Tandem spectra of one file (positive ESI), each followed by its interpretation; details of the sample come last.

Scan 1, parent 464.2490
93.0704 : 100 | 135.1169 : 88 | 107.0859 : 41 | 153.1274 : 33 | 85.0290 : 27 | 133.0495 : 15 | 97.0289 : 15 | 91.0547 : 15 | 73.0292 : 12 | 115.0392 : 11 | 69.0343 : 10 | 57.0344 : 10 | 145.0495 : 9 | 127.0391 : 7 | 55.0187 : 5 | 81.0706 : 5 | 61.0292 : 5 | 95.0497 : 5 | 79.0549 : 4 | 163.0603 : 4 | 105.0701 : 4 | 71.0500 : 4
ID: CC1(C)C2CC=C(COC3OC(COC4OCC(O)(CO)C4O)C(O)C(O)C3O)C1C2 or a close isomer (C21H34O10, [M+NH4]+). Likely class: Prenol lipids. (p = 0.94). CE 27.5.
Assigned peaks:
163.0603 C6H11O5+
153.1274 C10H17O+
145.0495 C6H9O4+
135.1169 C10H15+
133.0495 C5H9O4+
127.0391 C6H7O3+
115.0392 C5H7O3+
107.0859 C8H11+
105.0701 C8H9+
97.0289 C5H5O2+
95.0497 C6H7O+
93.0704 C7H9+
91.0547 C7H7+
85.0290 C4H5O2+
81.0706 C6H9+
79.0549 C6H7+
73.0292 C3H5O2+
69.0343 C4H5O+
61.0292 C2H5O2+
57.0344 C3H5O+
55.0187 C3H3O+
Ranked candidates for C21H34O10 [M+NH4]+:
CC1(C)C2CC=C(COC3OC(COC4OC(CO)C(O)C4O)C(O)C(O)C3O)C1C2 (0.09)
CC1(C)C2CC=C(COC3OC(COC4OCC(O)(CO)C4O)C(O)C(O)C3O)C1C2 (0.09)
CC1(C)C2C=C(COC3OC(COC4OCC(O)(CO)C4O)C(O)C(O)C3O)CC1C2 (0.08)
CC1(C)C2CC=C(COC3OC(COC4OCC(O)C(O)C4O)C(O)C(O)C3O)C1C2 (0.05)
not listed (0.69)

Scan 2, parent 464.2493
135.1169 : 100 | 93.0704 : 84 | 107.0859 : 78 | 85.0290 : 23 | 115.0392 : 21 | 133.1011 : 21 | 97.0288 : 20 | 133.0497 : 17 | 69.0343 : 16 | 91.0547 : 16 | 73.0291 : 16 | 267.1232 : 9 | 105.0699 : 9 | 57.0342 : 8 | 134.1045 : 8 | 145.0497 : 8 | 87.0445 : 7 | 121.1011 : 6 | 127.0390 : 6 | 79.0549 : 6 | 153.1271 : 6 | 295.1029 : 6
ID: [M+NH4]+ of C21H34O10; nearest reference CC1(C)C2CC=C(COC3OC(COC4OCC(O)(CO)C4O)C(O)C(O)C3O)C1C2, or a close isomer. Could also be [(1S,5R)-6,6-Dimethylbicyclo[3.1.1]hept-2-en-2-yl]methyl 6-O-alpha-L-arabinopyranosyl-beta-D-glucopyranoside (CC1(C)C2CC=C(COC3OC(COC4OCC(O)C(O)C4O)C(O)C(O)C3O)C1C2). Compound class: Lipids and lipid-like molecules > Prenol lipids. CE 27.5.
Assigned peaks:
295.1029 C11H19O9+ (C10H19NO lost)
153.1271 C10H17O+
145.0497 C6H9O4+
135.1169 C10H15+
133.0497 C5H9O4+
127.0390 C6H7O3+
115.0392 C5H7O3+
107.0859 C8H11+
105.0699 C8H9+
97.0288 C5H5O2+
93.0704 C7H9+
91.0547 C7H7+
87.0445 C4H7O2+
85.0290 C4H5O2+
79.0549 C6H7+
73.0291 C3H5O2+
69.0343 C4H5O+
57.0342 C3H5O+

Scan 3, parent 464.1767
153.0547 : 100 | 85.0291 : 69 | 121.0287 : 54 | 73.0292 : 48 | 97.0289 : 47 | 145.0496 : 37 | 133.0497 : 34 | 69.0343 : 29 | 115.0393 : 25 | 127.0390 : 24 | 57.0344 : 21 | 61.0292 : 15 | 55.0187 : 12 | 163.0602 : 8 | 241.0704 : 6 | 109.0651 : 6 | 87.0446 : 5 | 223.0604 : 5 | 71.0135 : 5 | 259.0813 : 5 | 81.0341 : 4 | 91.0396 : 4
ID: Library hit: Gaultherin; C19H26O12; [M+NH4]+; OC1C(O)COC(OCC2OC(Oc3ccccc3C(=O)OC)C(O)C(O)C2O)C1O. A positional isomer or stereoisomer could give the same spectrum. CE 27.5.
Assigned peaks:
259.0813 C11H15O7+
241.0704 C11H13O6+
223.0604 C11H11O5+
163.0602 C6H11O5+
153.0547 C8H9O3+
145.0496 C6H9O4+
133.0497 C5H9O4+
127.0390 C6H7O3+
121.0287 C7H5O2+
115.0393 C5H7O3+
97.0289 C5H5O2+
91.0396 C3H7O3+
87.0446 C4H7O2+
85.0291 C4H5O2+
81.0341 C5H5O+
73.0292 C3H5O2+
71.0135 C3H3O2+
69.0343 C4H5O+
61.0292 C2H5O2+
57.0344 C3H5O+
55.0187 C3H3O+

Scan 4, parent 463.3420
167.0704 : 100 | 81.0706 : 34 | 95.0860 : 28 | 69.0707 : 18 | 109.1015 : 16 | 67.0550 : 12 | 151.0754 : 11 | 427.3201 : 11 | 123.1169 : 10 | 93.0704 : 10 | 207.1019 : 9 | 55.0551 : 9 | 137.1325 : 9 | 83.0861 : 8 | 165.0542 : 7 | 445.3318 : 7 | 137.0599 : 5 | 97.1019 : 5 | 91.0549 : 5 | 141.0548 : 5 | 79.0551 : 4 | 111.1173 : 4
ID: Composition C28H47O5+; not identified further. (p = 0.99). CE 27.5.
Assigned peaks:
445.3318 C28H45O4+ (H2O lost)
427.3201 C28H43O3+ (2 H2O lost)
207.1019 C12H15O3+
167.0704 C9H11O3+
165.0542 C9H9O3+
151.0754 C9H11O2+
141.0548 C7H9O3+
137.1325 C10H17+
137.0599 C8H9O2+
123.1169 C9H15+
111.1173 C8H15+
109.1015 C8H13+
97.1019 C7H13+
95.0860 C7H11+
93.0704 C7H9+
91.0549 C7H7+
83.0861 C6H11+
81.0706 C6H9+
79.0551 C6H7+
69.0707 C5H9+
67.0550 C5H7+
55.0551 C4H7+

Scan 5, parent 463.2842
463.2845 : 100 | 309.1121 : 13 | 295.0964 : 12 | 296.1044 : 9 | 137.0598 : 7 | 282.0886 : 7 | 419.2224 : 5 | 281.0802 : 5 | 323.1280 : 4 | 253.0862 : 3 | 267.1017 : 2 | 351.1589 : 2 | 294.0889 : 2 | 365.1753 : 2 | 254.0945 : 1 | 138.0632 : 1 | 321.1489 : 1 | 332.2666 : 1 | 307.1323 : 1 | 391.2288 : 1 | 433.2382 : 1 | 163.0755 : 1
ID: Tentative composition C30H39O4+. (p = 0.81). CE 27.5.
Assigned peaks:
463.2845 precursor
433.2382 C28H33O4+ (C2H6 lost)
419.2224 C27H31O4+ (C3H8 lost)
365.1753 C23H25O4+ (C7H14 lost)
351.1589 C22H23O4+ (C8H16 lost)
323.1280 C20H19O4+ (C10H20 lost)
321.1489 C21H21O3+ (C9H18O lost)
309.1121 C19H17O4+ (C11H22 lost)
307.1323 C20H19O3+ (C10H20O lost)
296.1044 C18H16O4+•
295.0964 C18H15O4+ (C12H24 lost)
294.0889 C18H14O4+•
282.0886 C17H14O4+•
281.0802 C17H13O4+ (C13H26 lost)
267.1017 C17H15O3+ (C13H24O lost)
254.0945 C16H14O3+•
253.0862 C16H13O3+
163.0755 C10H11O2+
137.0598 C8H9O2+

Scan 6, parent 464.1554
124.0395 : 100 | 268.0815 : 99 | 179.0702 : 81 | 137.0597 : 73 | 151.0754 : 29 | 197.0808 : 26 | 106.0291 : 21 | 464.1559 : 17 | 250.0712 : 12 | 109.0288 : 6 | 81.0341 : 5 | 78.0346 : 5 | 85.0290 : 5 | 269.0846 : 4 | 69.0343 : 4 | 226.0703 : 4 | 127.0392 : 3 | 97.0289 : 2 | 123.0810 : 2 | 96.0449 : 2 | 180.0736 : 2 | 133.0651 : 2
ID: Tentative composition C22H26NO10+. (p = 0.81). CE 27.5.
Assigned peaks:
464.1559 precursor
268.0815 C12H14NO6+ (C10H12O4 lost)
250.0712 C12H12NO5+
197.0808 C10H13O4+
179.0702 C10H11O3+
151.0754 C9H11O2+
137.0597 C8H9O2+
124.0395 C6H6NO2+
109.0288 C6H5O2+
106.0291 C6H4NO+
85.0290 C4H5O2+
81.0341 C5H5O+
78.0346 C5H4N+

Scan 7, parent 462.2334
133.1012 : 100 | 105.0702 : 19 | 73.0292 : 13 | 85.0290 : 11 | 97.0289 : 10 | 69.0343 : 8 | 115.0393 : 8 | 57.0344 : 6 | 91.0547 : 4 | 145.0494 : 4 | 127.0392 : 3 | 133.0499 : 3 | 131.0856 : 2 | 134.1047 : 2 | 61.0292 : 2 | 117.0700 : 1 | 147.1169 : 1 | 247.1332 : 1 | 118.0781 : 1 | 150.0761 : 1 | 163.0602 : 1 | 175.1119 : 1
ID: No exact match. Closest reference: Rosarin, OCC1OC(OCC2OC(OCC=Cc3ccccc3)C(O)C(O)C2O)C(O)C1O ([M+NH4]+ 446.2021), shifted by +16.0313 (+CH4). (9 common, 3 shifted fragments) So [M+NH4]+ of C21H32O10. The scaffold is a hypothesis. CE 27.5.
Assigned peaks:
247.1332 C15H19O3+
163.0602 C6H11O5+
150.0761 C5H12NO4+
145.0494 C6H9O4+
133.1012 C10H13+
133.0499 C5H9O4+
131.0856 C10H11+
127.0392 C6H7O3+
117.0700 C9H9+
97.0289 C5H5O2+
91.0547 C7H7+
85.0290 C4H5O2+
73.0292 C3H5O2+
69.0343 C4H5O+
61.0292 C2H5O2+
57.0344 C3H5O+

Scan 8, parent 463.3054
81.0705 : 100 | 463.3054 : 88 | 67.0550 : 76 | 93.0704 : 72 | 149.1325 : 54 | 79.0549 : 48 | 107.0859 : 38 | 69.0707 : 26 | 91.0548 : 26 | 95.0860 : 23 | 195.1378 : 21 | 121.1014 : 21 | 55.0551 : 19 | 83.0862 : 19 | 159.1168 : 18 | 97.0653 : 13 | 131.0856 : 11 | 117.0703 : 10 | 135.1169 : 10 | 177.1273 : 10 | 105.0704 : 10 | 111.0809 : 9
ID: Composition C27H43O6+; not identified further. (p = 0.95). CE 27.5.
Assigned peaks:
463.3054 precursor
195.1378 C12H19O2+
177.1273 C12H17O+
159.1168 C12H15+
149.1325 C11H17+
135.1169 C10H15+
131.0856 C10H11+
121.1014 C9H13+
117.0703 C9H9+
111.0809 C7H11O+
107.0859 C8H11+
105.0704 C8H9+
97.0653 C6H9O+
95.0860 C7H11+
93.0704 C7H9+
91.0548 C7H7+
83.0862 C6H11+
81.0705 C6H9+
79.0549 C6H7+
69.0707 C5H9+
67.0550 C5H7+
55.0551 C4H7+

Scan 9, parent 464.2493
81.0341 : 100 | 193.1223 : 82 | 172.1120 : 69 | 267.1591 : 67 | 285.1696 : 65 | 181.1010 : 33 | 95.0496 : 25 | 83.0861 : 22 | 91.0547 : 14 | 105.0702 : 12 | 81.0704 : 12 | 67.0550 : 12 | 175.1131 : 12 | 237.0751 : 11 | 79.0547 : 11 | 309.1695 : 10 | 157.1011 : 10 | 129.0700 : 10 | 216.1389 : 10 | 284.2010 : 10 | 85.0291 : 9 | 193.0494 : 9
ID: Composition C21H38NO10+; not identified further. (p = 0.99). CE 27.5.
Assigned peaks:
285.1696 C15H25O5+ (C6H13NO5 lost)
284.2010 C19H26NO+ (C2H12O9 lost)
267.1591 C15H23O4+ (C6H15NO6 lost)
237.0751 C12H13O5+
216.1389 C14H18NO+
193.1223 C12H17O2+
193.0494 C10H9O4+
181.1010 C14H13+
172.1120 C12H14N+
157.1011 C12H13+
129.0700 C10H9+
105.0702 C8H9+
95.0496 C6H7O+
91.0547 C7H7+
85.0291 C4H5O2+
83.0861 C6H11+
81.0704 C6H9+
81.0341 C5H5O+
79.0547 C6H7+
67.0550 C5H7+

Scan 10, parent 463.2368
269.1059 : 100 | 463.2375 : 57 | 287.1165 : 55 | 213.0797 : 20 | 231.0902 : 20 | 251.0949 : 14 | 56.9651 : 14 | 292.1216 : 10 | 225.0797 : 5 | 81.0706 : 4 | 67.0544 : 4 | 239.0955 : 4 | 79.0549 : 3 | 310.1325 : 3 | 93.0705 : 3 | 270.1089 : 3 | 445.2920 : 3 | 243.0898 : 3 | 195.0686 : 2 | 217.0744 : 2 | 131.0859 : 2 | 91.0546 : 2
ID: No annotation. CE 27.5.

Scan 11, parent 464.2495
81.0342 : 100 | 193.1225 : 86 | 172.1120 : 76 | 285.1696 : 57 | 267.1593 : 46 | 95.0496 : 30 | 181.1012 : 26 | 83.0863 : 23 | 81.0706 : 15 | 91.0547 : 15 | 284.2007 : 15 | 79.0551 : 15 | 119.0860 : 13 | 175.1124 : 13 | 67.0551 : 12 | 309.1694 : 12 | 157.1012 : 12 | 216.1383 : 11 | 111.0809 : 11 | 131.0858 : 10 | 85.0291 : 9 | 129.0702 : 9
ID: Composition C21H38NO10+; not identified further. (p = 0.99). CE 27.5.
Assigned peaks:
285.1696 C15H25O5+ (C6H13NO5 lost)
284.2007 C19H26NO+ (C2H12O9 lost)
267.1593 C15H23O4+ (C6H15NO6 lost)
216.1383 C14H18NO+
193.1225 C12H17O2+
181.1012 C14H13+
175.1124 C12H15O+
172.1120 C12H14N+
157.1012 C12H13+
131.0858 C10H11+
129.0702 C10H9+
119.0860 C9H11+
111.0809 C7H11O+
95.0496 C6H7O+
91.0547 C7H7+
85.0291 C4H5O2+
83.0863 C6H11+
81.0706 C6H9+
81.0342 C5H5O+
79.0551 C6H7+
67.0551 C5H7+

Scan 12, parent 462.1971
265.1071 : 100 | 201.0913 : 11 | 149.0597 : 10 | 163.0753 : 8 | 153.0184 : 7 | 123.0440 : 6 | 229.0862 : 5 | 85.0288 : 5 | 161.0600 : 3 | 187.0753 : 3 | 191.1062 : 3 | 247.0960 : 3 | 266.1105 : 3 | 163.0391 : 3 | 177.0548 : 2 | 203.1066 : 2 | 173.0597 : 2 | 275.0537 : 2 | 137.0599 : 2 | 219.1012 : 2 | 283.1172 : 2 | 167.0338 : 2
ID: Ion C20H32NO11+, likely [M+NH4]+ of C20H28O11; structure open. (p = 0.97). CE 27.5.
Assigned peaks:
265.1071 C14H17O5+ (C6H15NO6 lost)
229.0862 C14H13O3+
201.0913 C13H13O2+
163.0753 C10H11O2+
153.0184 C7H5O4+
149.0597 C9H9O2+
123.0440 C7H7O2+
85.0288 C4H5O2+

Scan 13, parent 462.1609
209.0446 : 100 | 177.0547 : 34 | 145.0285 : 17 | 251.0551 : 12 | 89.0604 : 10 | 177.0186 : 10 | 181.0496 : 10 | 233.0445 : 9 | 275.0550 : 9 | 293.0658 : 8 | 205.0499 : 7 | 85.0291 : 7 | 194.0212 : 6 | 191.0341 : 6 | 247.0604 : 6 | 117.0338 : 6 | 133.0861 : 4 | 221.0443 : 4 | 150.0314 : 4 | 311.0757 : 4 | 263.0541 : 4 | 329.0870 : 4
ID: Ion C19H28NO12+; neutral C19H24O12, RDBE 8; structure open. CE 27.5.
Assigned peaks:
251.0551 C12H11O6+
247.0604 C13H11O5+
233.0445 C12H9O5+
221.0443 C11H9O5+
209.0446 C10H9O5+
205.0499 C11H9O4+
191.0341 C10H7O4+
181.0496 C9H9O4+
177.0547 C10H9O3+
177.0186 C9H5O4+
145.0285 C9H5O2+
133.0861 C6H13O3+
117.0338 C8H5O+
89.0604 C4H9O2+
85.0291 C4H5O2+

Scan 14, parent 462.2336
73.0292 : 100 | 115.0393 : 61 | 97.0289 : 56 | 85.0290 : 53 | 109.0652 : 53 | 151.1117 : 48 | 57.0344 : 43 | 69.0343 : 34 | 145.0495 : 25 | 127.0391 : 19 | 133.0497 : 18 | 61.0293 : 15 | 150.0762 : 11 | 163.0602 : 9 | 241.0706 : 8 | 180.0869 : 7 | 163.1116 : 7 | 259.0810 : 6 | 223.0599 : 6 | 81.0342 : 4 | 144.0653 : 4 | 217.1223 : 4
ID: Ion C21H36NO10+, likely [M+NH4]+ of C21H32O10; structure open. (p = 0.99). CE 27.5.
Assigned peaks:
259.0810 C11H15O7+
241.0706 C11H13O6+
223.0599 C11H11O5+
180.0869 C6H14NO5+
163.1116 C11H15O+
163.0602 C6H11O5+
151.1117 C10H15O+
150.0762 C5H12NO4+
145.0495 C6H9O4+
133.0497 C5H9O4+
127.0391 C6H7O3+
115.0393 C5H7O3+
109.0652 C7H9O+
97.0289 C5H5O2+
85.0290 C4H5O2+
81.0342 C5H5O+
73.0292 C3H5O2+
69.0343 C4H5O+
61.0293 C2H5O2+
57.0344 C3H5O+
Ranked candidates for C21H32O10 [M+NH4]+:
Cc1ccc(C(C)C)cc1OC1OC(COC2OCC(O)C(O)C2O)C(O)C(O)C1O (in silico) (0.05)
Cc1ccc(C(C)C)c(OC2OC(COC3OCC(O)C(O)C3O)C(O)C(O)C2O)c1 (in silico) (0.05)
not listed (0.90)

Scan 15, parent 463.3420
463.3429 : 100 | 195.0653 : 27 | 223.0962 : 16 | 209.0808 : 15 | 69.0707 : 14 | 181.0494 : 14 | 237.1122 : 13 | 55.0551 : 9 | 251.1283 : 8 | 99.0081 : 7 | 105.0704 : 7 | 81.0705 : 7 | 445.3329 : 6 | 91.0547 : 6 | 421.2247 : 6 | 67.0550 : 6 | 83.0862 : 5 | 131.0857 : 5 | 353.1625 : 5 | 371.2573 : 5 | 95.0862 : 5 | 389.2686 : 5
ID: Composition C28H47O5+; not identified further. (p = 0.99). CE 27.5.
Assigned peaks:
463.3429 precursor
445.3329 C28H45O4+ (H2O lost)
389.2686 C24H37O4+ (C4H10O lost)
251.1283 C14H19O4+
237.1122 C13H17O4+
223.0962 C12H15O4+
209.0808 C11H13O4+
195.0653 C10H11O4+
181.0494 C9H9O4+
131.0857 C10H11+
105.0704 C8H9+
99.0081 C4H3O3+
95.0862 C7H11+
91.0547 C7H7+
83.0862 C6H11+
81.0705 C6H9+
69.0707 C5H9+
67.0550 C5H7+
55.0551 C4H7+

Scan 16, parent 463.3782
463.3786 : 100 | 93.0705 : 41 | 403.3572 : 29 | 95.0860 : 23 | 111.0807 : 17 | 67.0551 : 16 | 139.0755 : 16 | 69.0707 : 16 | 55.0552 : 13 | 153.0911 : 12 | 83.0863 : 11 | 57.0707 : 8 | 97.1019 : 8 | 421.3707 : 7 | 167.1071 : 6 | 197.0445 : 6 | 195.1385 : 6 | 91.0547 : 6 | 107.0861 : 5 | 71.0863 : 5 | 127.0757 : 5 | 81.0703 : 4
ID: Composition C29H51O4+; not identified further. (p = 1.00). CE 27.5.
Assigned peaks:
463.3786 precursor
403.3572 C27H47O2+ (C2H4O2 lost)
195.1385 C12H19O2+
167.1071 C10H15O2+
153.0911 C9H13O2+
139.0755 C8H11O2+
127.0757 C7H11O2+
111.0807 C7H11O+
107.0861 C8H11+
97.1019 C7H13+
95.0860 C7H11+
93.0705 C7H9+
91.0547 C7H7+
83.0863 C6H11+
81.0703 C6H9+
71.0863 C5H11+
69.0707 C5H9+
67.0551 C5H7+
57.0707 C4H9+
55.0552 C4H7+

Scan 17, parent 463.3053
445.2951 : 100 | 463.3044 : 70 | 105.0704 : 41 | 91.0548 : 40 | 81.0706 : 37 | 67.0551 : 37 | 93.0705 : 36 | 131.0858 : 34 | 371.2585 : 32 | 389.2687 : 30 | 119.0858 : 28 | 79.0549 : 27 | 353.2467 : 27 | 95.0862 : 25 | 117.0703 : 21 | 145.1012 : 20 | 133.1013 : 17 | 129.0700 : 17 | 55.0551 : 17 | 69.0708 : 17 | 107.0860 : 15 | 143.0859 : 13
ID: Composition C27H43O6+; not identified further. (p = 0.93). CE 27.5.
Assigned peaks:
463.3044 precursor
445.2951 C27H41O5+ (H2O lost)
389.2687 C24H37O4+ (C3H6O2 lost)
371.2585 C24H35O3+ (C3H8O3 lost)
353.2467 C24H33O2+ (C3H10O4 lost)
145.1012 C11H13+
143.0859 C11H11+
133.1013 C10H13+
131.0858 C10H11+
129.0700 C10H9+
119.0858 C9H11+
117.0703 C9H9+
107.0860 C8H11+
105.0704 C8H9+
95.0862 C7H11+
93.0705 C7H9+
91.0548 C7H7+
81.0706 C6H9+
79.0549 C6H7+
69.0708 C5H9+
67.0551 C5H7+
55.0551 C4H7+

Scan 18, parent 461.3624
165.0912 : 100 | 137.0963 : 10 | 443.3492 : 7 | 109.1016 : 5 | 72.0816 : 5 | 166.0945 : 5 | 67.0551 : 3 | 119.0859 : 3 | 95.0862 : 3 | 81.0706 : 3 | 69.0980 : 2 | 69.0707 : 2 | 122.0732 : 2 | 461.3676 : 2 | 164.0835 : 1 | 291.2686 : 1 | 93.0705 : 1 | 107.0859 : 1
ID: Tentative composition C29H49O4+. Likely class: Prenol lipids. (p = 0.85). CE 27.5.
Assigned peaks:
461.3676 precursor
165.0912 C10H13O2+
137.0963 C9H13O+
109.1016 C8H13+

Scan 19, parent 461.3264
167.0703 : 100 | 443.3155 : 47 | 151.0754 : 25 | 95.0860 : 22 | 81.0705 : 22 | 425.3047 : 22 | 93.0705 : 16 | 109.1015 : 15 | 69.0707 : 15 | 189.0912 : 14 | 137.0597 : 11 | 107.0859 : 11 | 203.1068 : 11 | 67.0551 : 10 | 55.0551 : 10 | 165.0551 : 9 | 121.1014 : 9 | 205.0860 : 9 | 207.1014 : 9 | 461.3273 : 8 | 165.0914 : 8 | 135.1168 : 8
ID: Composition C28H45O5+; not identified further. (p = 0.99). CE 27.5.
Assigned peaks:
461.3273 precursor
443.3155 C28H43O4+ (H2O lost)
425.3047 C28H41O3+ (2 H2O lost)
207.1014 C12H15O3+
205.0860 C12H13O3+
203.1068 C13H15O2+
189.0912 C12H13O2+
167.0703 C9H11O3+
165.0914 C10H13O2+
165.0551 C9H9O3+
151.0754 C9H11O2+
137.0597 C8H9O2+
135.1168 C10H15+
121.1014 C9H13+
109.1015 C8H13+
107.0859 C8H11+
95.0860 C7H11+
93.0705 C7H9+
81.0705 C6H9+
69.0707 C5H9+
67.0551 C5H7+
55.0551 C4H7+

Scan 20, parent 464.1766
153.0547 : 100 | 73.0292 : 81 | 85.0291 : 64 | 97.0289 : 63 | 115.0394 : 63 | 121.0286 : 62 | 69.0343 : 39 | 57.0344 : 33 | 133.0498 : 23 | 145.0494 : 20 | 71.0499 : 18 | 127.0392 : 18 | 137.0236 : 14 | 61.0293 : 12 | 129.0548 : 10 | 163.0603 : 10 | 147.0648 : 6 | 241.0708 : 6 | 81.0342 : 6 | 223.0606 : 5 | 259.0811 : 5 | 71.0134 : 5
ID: Level 2: Gaultherin | C19H26O12 | [M+NH4]+ | COC(=O)c1ccccc1OC1OC(COC2OCC(O)C(O)C2O)C(O)C(O)C1O Isomers are not excluded. CE 27.5.
Assigned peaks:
259.0811 C11H15O7+
241.0708 C11H13O6+
223.0606 C11H11O5+
163.0603 C6H11O5+
153.0547 C8H9O3+
145.0494 C6H9O4+
133.0498 C5H9O4+
127.0392 C6H7O3+
121.0286 C7H5O2+
115.0394 C5H7O3+
97.0289 C5H5O2+
85.0291 C4H5O2+
81.0342 C5H5O+
73.0292 C3H5O2+
71.0499 C4H7O+
71.0134 C3H3O2+
69.0343 C4H5O+
61.0293 C2H5O2+
57.0344 C3H5O+

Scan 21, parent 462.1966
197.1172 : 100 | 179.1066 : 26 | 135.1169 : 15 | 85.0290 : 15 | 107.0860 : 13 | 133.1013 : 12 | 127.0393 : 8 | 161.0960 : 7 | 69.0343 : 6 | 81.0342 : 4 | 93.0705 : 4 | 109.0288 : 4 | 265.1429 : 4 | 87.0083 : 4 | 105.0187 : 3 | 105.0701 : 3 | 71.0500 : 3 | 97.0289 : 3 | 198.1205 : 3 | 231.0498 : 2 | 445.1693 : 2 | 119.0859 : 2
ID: Ion C20H32NO11+, likely [M+NH4]+ of C20H28O11; structure open. (p = 0.99). CE 27.5.
Assigned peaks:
265.1429 C15H21O4+ (C5H11NO7 lost)
197.1172 C11H17O3+
179.1066 C11H15O2+
161.0960 C11H13O+
135.1169 C10H15+
133.1013 C10H13+
127.0393 C6H7O3+
109.0288 C6H5O2+
107.0860 C8H11+
93.0705 C7H9+
87.0083 C3H3O3+
85.0290 C4H5O2+
81.0342 C5H5O+
69.0343 C4H5O+
Ranked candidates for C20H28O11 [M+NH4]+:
CC1(C)CC(OC2OC(COC(=O)CC(=O)O)C(O)C(O)C2O)CC2(C)OC(=O)C=C12 (in silico) (0.12)
not listed (0.88)

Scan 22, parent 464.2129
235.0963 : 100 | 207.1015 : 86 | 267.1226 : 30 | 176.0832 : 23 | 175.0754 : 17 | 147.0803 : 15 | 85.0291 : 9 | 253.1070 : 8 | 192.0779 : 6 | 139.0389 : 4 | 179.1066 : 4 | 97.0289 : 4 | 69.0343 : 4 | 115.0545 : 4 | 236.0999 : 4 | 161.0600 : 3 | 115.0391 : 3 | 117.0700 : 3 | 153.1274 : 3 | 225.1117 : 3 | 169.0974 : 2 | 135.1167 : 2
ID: Ion C20H34NO11+, likely [M+NH4]+ of C20H30O11; structure open. (p = 0.99). CE 27.5.
Assigned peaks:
267.1226 C14H19O5+ (C6H15NO6 lost)
253.1070 C13H17O5+
235.0963 C13H15O4+
207.1015 C12H15O3+
179.1066 C11H15O2+
176.0832 C11H12O2+•
175.0754 C11H11O2+
147.0803 C10H11O+
139.0389 C7H7O3+
115.0545 C9H7+
97.0289 C5H5O2+
85.0291 C4H5O2+
69.0343 C4H5O+

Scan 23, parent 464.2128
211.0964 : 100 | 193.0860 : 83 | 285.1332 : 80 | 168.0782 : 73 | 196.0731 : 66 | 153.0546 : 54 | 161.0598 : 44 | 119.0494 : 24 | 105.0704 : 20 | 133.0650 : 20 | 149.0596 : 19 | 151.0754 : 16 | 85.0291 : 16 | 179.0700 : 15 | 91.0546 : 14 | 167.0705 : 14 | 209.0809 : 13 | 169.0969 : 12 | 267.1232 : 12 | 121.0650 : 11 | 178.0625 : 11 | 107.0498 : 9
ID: Ion C20H34NO11+, likely [M+NH4]+ of C20H30O11; structure open. (p = 0.98). CE 27.5.
Assigned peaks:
285.1332 C14H21O6+ (C6H13NO5 lost)
267.1232 C14H19O5+ (C6H15NO6 lost)
211.0964 C11H15O4+
209.0809 C11H13O4+
196.0731 C10H12O4+•
193.0860 C11H13O3+
179.0700 C10H11O3+
178.0625 C10H10O3+•
168.0782 C9H12O3+•
167.0705 C9H11O3+
161.0598 C10H9O2+
153.0546 C8H9O3+
151.0754 C9H11O2+
149.0596 C9H9O2+
133.0650 C9H9O+
121.0650 C8H9O+
119.0494 C8H7O+
107.0498 C7H7O+
105.0704 C8H9+
91.0546 C7H7+
85.0291 C4H5O2+

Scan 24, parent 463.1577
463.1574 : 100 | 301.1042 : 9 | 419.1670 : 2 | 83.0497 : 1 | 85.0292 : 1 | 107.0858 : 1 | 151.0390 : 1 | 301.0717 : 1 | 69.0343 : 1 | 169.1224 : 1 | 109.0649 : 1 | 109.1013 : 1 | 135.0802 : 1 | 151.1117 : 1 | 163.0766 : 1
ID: Ion C21H28NaO10+, likely [M+Na]+ of C21H28O10; structure open. (p = 0.96). CE 27.5.
Assigned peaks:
463.1574 precursor
419.1670 C20H28NaO8+ (CO2 lost)
301.1042 C15H18NaO5+ (C6H10O5 lost)
169.1224 C10H17O2+
151.1117 C10H15O+
151.0390 C8H7O3+
135.0802 C9H11O+
109.1013 C8H13+
109.0649 C7H9O+
107.0858 C8H11+
85.0292 C4H5O2+
83.0497 C5H7O+
69.0343 C4H5O+

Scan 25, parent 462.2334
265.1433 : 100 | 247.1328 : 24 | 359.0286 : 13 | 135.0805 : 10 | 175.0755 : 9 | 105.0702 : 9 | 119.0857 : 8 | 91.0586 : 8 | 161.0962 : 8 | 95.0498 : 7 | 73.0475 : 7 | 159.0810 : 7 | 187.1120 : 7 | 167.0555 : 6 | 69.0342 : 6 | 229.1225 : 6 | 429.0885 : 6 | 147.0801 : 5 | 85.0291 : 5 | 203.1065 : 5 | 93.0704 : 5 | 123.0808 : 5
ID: Ion C21H36NO10+, likely [M+NH4]+ of C21H32O10; structure open. Likely class: Prenol lipids. (p = 0.95). CE 27.5.
Assigned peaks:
265.1433 C15H21O4+ (C6H15NO6 lost)
247.1328 C15H19O3+
229.1225 C15H17O2+
203.1065 C13H15O2+
187.1120 C13H15O+
175.0755 C11H11O2+
167.0555 C5H11O6+
161.0962 C11H13O+
159.0810 C11H11O+
147.0801 C10H11O+
135.0805 C9H11O+
123.0808 C8H11O+
119.0857 C9H11+
105.0702 C8H9+
95.0498 C6H7O+
93.0704 C7H9+
85.0291 C4H5O2+
69.0342 C4H5O+
Ranked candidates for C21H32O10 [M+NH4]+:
dihydrophaseic acid 4-O-glucoside, CC(C=CC1(O)C2(C)COC1(C)CC(OC1OC(CO)C(O)C(O)C1O)C2)=CC(=O)O (0.27)
CC1C2(OC3OC(CO)C(O)C(O)C3O)CC34CC(=O)OC3(CC(O)C4C)C1(C)CO2 (0.05)
not listed (0.68)

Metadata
Organism listed for the study: Ardisia japonica
MS platform: Q Exactive
Dataset: Reference metabolome of Ardisia japonica, several tissues, redundant spectra removed
